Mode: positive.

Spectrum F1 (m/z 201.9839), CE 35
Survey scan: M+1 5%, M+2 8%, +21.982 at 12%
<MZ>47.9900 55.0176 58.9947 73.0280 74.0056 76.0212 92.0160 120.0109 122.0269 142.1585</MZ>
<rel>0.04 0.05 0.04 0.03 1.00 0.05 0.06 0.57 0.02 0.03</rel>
<annotation>"" "C3H3O+ (loss of H5NO4S2)" "" "C3H5O2+ (loss of H3NO3S2)" "C2H4NS+ (loss of CH4O5S)" "" "C2H6NOS+ (loss of CH2O4S)" "C3H6NO2S+ (loss of H2O3S)" "" ""</annotation>
-> [M+H]+ of C3H7NO5S2. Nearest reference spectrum Cysteine-S-sulfate, O=S(=O)(O)SCC(N)C(=O)O; the fit is partial, so an isomer is as likely. (Carboxylic acids and derivatives). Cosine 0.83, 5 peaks. It comes off at 459 s.

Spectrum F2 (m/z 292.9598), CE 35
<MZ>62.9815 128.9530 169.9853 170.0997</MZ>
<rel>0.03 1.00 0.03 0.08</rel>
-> Not annotated. It comes off at 444 s.

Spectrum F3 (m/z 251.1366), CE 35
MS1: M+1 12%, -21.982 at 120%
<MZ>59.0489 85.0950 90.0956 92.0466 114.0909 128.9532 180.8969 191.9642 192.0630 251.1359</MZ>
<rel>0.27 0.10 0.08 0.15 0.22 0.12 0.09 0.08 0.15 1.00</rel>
<annotation>"C3H7O+ (loss of C8H13N2NaO2)" "" "" "C4H7NNa+ (loss of C7H13NO3)" "C6H12NO+ (loss of C5H8NNaO2)" "" "" "" "C8H11NNaO3+ (loss of C3H9N)" "C11H20N2NaO3+ (precursor)"</annotation>
-> The ion is C11H20N2NaO3+. Another ion of the same compound would help confirm this. (p = 0.98). It comes off at 457 s.

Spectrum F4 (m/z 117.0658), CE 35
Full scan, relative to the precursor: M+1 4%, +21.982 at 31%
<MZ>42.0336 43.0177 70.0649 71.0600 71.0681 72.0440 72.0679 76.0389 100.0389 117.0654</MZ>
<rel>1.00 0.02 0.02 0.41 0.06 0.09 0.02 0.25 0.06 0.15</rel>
<annotation>"C2H4N+ (loss of C2H5NO2)" "" "" "C3H7N2+ (loss of CH2O2)" "" "C3H6NO+ (loss of CH3NO)" "" "C2H6NO2+ (loss of C2H3N)" "C4H6NO2+ (loss of NH3)" "C4H9N2O2+ (precursor)"</annotation>
-> Ion C4H9N2O2+, likely [M+H]+ of C4H8N2O2; structure open. Class: Carboxylic acids and derivatives. (p = 0.99). It comes off at 462 s.
Ranked candidates for C4H8N2O2 [M+H]+: 2-(1-aminoethylideneamino)acetic acid, CC(N)=NCC(=O)O: 0.47; not listed: 0.53

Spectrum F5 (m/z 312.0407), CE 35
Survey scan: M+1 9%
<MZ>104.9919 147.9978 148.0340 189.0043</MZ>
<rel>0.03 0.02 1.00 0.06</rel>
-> Formula only (level 4): C16H7F2N3S, [M+H]+. It comes off at 453 s.

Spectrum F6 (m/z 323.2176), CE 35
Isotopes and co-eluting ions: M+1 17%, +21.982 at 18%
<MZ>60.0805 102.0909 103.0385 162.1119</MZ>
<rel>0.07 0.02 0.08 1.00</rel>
<annotation>"C3H10N+" "" "C4H7O3+" "C7H16NO3+ (loss of C7H15NO3)"</annotation>
-> The ion is C14H31N2O6+. (p = 1.00). It comes off at 477 s.

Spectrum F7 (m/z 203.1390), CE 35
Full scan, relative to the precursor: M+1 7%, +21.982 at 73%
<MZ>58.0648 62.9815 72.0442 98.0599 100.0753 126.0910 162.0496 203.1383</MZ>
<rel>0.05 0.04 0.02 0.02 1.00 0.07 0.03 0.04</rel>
<annotation>"C3H8N+ (loss of C6H11NO3)" "" "" "" "C5H10NO+ (loss of C4H9NO2)" "C7H12NO+ (loss of C2H7NO2)" "" "C9H19N2O3+ (precursor)"</annotation>
-> The ion is C9H19N2O3+. Class: Carboxylic acids and derivatives. (p = 1.00). It comes off at 465 s.

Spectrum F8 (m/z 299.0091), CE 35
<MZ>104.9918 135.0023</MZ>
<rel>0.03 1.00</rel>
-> Unassigned. It comes off at 453 s.

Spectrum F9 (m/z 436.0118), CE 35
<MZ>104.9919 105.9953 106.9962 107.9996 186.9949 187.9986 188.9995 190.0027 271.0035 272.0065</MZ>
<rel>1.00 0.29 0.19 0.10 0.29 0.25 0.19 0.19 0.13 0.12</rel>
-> No annotation. It comes off at 443 s.

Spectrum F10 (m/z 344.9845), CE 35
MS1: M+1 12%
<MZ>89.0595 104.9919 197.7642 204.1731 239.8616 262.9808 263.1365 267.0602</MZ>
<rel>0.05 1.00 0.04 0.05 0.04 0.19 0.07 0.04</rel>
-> No confident match or formula. It comes off at 465 s.

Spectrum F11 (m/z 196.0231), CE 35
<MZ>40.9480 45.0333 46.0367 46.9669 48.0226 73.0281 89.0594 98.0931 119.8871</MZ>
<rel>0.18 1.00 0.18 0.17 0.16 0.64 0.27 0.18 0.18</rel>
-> Ion C4H7KN5O2+, likely [M+K]+ of C4H7N5O2; structure open. Another ion of the same compound would help confirm this. (p = 0.91). It comes off at 436 s.

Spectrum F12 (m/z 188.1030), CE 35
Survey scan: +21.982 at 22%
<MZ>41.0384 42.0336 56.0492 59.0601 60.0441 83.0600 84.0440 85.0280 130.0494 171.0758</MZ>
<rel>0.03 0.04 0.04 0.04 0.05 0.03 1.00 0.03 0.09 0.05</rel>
<annotation>"" "C2H4N+ (loss of C5H10N2O3)" "C3H6N+ (loss of C4H8N2O3)" "C2H7N2+ (loss of C5H7NO3)" "C2H6NO+ (loss of C5H8N2O2)" "" "C4H6NO+ (loss of C3H8N2O2)" "" "C5H8NO3+ (loss of C2H6N2)" "C7H11N2O3+ (loss of NH3)"</annotation>
-> Ion C7H14N3O3+, likely [M+H]+ of C7H13N3O3; structure open. Class: Carboxylic acids and derivatives. (p = 0.97). It comes off at 480 s.
Ranked candidates for C7H13N3O3 [M+H]+: CC(=N)NC(=O)CCC(N)C(=O)O (in silico): 0.16; 5-amino-2-(1-aminoethylideneamino)-5-oxopentanoic acid, CC(N)=NC(CCC(N)=O)C(=O)O: 0.06; N-acetyl-2-aminopentanediamide, CC(=O)NC(=O)C(N)CCC(N)=O: 0.05; CC(=O)NC(CCC(=N)N)C(=O)O (in silico): 0.04; not listed: 0.69

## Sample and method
Species: Homo sapiens
Instrument: Thermo Orbitrap Fusion Lumos Tribrid
Time: day 28 after CAR T infusion
Material: bone marrow serum
Treatment: CD19 CAR T cell therapy
Method: HILIC positive
Clinical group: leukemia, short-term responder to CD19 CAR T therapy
Run details: sample source: Bone marrow serum
Title: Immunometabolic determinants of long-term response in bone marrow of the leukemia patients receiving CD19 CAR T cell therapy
